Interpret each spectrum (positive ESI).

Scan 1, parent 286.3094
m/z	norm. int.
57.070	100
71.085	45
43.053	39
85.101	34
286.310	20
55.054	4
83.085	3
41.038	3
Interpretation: Composition C18H40NO+; not identified further. Confidence 1.00. RT 5.3 min.
Peaks:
  43.053: C3H7+
  55.054: C4H7+
  57.070: C4H9+
  71.085: C5H11+
  85.101: C6H13+
  286.310: C18H40NO+ (precursor)

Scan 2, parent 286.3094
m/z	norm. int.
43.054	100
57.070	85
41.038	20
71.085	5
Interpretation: Composition C18H40NO+; not identified further. Confidence 0.93. RT 5.3 min.
Peaks:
  41.038: C3H5+
  43.054: C3H7+
  57.070: C4H9+
  71.085: C5H11+

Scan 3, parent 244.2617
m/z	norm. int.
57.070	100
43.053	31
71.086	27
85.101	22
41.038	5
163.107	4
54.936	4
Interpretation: Composition C15H34NO+; not identified further. Confidence 1.00. RT 5.4 min.
Peaks:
  41.038: C3H5+
  43.053: C3H7+
  57.070: C4H9+
  71.086: C5H11+
  85.101: C6H13+

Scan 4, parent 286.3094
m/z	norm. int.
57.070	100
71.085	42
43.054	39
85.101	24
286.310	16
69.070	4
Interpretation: Composition C18H40NO+; not identified further. Confidence 1.00. RT 5.4 min.
Peaks:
  43.054: C3H7+
  57.070: C4H9+
  69.070: C5H9+
  71.085: C5H11+
  85.101: C6H13+
  286.310: C18H40NO+ (precursor)

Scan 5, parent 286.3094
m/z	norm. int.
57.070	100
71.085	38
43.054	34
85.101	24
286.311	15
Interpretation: Composition C18H40NO+; not identified further. Confidence 1.00. RT 5.4 min.
Peaks:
  43.054: C3H7+
  57.070: C4H9+
  71.085: C5H11+
  85.101: C6H13+
  286.311: C18H40NO+ (precursor)

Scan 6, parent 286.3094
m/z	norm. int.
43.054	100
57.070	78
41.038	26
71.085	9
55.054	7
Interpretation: Composition C18H40NO+; not identified further. Confidence 0.93. RT 5.4 min.
Peaks:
  41.038: C3H5+
  43.054: C3H7+
  55.054: C4H7+
  57.070: C4H9+
  71.085: C5H11+

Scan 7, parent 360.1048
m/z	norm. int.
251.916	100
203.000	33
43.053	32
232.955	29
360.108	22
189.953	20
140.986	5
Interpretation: Not annotated. RT 5.4 min.

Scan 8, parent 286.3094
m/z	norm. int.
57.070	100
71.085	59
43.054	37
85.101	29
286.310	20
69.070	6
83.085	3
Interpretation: Composition C18H40NO+; not identified further. Confidence 1.00. RT 5.4 min.
Peaks:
  43.054: C3H7+
  57.070: C4H9+
  69.070: C5H9+
  71.085: C5H11+
  85.101: C6H13+
  286.310: C18H40NO+ (precursor)

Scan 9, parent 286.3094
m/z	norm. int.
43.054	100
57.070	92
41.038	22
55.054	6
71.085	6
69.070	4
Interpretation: Composition C18H40NO+; not identified further. Confidence 0.93. RT 5.4 min.
Peaks:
  41.038: C3H5+
  43.054: C3H7+
  55.054: C4H7+
  57.070: C4H9+
  71.085: C5H11+

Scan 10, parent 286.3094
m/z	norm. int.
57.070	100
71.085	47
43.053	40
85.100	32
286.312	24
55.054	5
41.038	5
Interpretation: Composition C18H40NO+; not identified further. Confidence 1.00. RT 5.4 min.
Peaks:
  41.038: C3H5+
  43.053: C3H7+
  55.054: C4H7+
  57.070: C4H9+
  71.085: C5H11+
  85.100: C6H13+
  286.312: C18H40NO+ (precursor)

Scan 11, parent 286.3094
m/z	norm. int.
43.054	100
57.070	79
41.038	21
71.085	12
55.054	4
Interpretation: Composition C18H40NO+; not identified further. Confidence 0.93. RT 5.4 min.
Peaks:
  41.038: C3H5+
  43.054: C3H7+
  57.070: C4H9+
  71.085: C5H11+

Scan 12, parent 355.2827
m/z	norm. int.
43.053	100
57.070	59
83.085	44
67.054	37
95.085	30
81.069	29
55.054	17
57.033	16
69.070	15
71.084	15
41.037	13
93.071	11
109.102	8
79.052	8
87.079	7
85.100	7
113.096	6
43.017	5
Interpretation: Composition C21H39O4+; not identified further. Confidence 0.97. RT 5.5 min.
Peaks:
  43.017: C2H3O+
  43.053: C3H7+
  55.054: C4H7+
  57.033: C3H5O+
  57.070: C4H9+
  67.054: C5H7+
  69.070: C5H9+
  83.085: C6H11+
  85.100: C6H13+
  95.085: C7H11+
  109.102: C8H13+
  113.096: C7H13O+

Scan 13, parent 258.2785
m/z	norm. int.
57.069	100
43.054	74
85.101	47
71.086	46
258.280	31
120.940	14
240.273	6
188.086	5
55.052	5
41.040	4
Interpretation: Composition C16H36NO+; not identified further. Confidence 0.99. RT 5.5 min.
Peaks:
  43.054: C3H7+
  57.069: C4H9+
  71.086: C5H11+
  85.101: C6H13+
  258.280: C16H36NO+ (precursor)

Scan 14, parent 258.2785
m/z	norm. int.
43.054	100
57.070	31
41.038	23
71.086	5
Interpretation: Composition C16H36NO+; not identified further. Confidence 0.96. RT 5.5 min.
Peaks:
  41.038: C3H5+
  43.054: C3H7+
  57.070: C4H9+
  71.086: C5H11+

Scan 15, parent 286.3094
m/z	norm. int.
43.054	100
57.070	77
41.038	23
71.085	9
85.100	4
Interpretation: Composition C18H40NO+; not identified further. Confidence 0.93. RT 5.5 min.
Peaks:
  41.038: C3H5+
  43.054: C3H7+
  57.070: C4H9+
  71.085: C5H11+

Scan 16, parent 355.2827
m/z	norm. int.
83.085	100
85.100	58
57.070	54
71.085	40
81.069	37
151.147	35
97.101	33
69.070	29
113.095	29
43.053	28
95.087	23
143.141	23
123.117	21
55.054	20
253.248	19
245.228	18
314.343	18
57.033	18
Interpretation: Ion C21H39O4+, likely [M+H]+ of C21H38O4; structure open. Confidence 0.91. RT 5.5 min.
Peaks:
  43.053: C3H7+
  55.054: C4H7+
  57.033: C3H5O+
  57.070: C4H9+
  69.070: C5H9+
  71.085: C5H11+
  81.069: C6H9+
  83.085: C6H11+
  85.100: C6H13+
  97.101: C7H13+
  113.095: C7H13O+
  123.117: C9H15+
  151.147: C11H19+
  245.228: C18H29+

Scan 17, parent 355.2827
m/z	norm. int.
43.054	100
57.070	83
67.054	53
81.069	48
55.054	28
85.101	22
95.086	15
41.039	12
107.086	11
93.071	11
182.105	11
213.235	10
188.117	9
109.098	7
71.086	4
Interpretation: Composition C21H39O4+; not identified further. Confidence 0.97. RT 5.5 min.
Peaks:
  41.039: C3H5+
  43.054: C3H7+
  55.054: C4H7+
  57.070: C4H9+
  67.054: C5H7+
  81.069: C6H9+
  85.101: C6H13+
  93.071: C7H9+
  95.086: C7H11+
  107.086: C8H11+

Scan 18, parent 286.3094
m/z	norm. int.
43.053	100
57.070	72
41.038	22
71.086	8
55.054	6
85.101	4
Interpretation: Composition C18H40NO+; not identified further. Confidence 0.93. RT 5.5 min.
Peaks:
  41.038: C3H5+
  43.053: C3H7+
  55.054: C4H7+
  57.070: C4H9+
  71.086: C5H11+

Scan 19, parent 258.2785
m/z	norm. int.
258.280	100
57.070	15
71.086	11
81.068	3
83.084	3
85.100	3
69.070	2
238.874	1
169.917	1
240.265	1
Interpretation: Composition C16H36NO+; not identified further. Confidence 1.00. RT 5.5 min.
Peaks:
  57.070: C4H9+
  69.070: C5H9+
  71.086: C5H11+
  83.084: C6H11+
  85.100: C6H13+
  258.280: C16H36NO+ (precursor)

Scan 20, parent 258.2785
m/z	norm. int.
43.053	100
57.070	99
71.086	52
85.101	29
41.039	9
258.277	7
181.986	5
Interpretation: Composition C16H36NO+; not identified further. Confidence 0.99. RT 5.5 min.
Peaks:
  41.039: C3H5+
  43.053: C3H7+
  57.070: C4H9+
  71.086: C5H11+
  85.101: C6H13+
  258.277: C16H36NO+ (precursor)

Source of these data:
Sample origin: Phaeobacter piscinae
MS platform: 6540 Q-TOF LC/MS
Study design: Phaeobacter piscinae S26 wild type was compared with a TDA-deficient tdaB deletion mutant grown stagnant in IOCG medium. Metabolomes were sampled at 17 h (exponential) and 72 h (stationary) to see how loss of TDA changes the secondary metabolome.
Run details: genome: PRJNA266107; genotype: wild type; strain: S26; time: 72 h
Data set: Phaeobacter and mutant time series 17 and 72 hours
Repository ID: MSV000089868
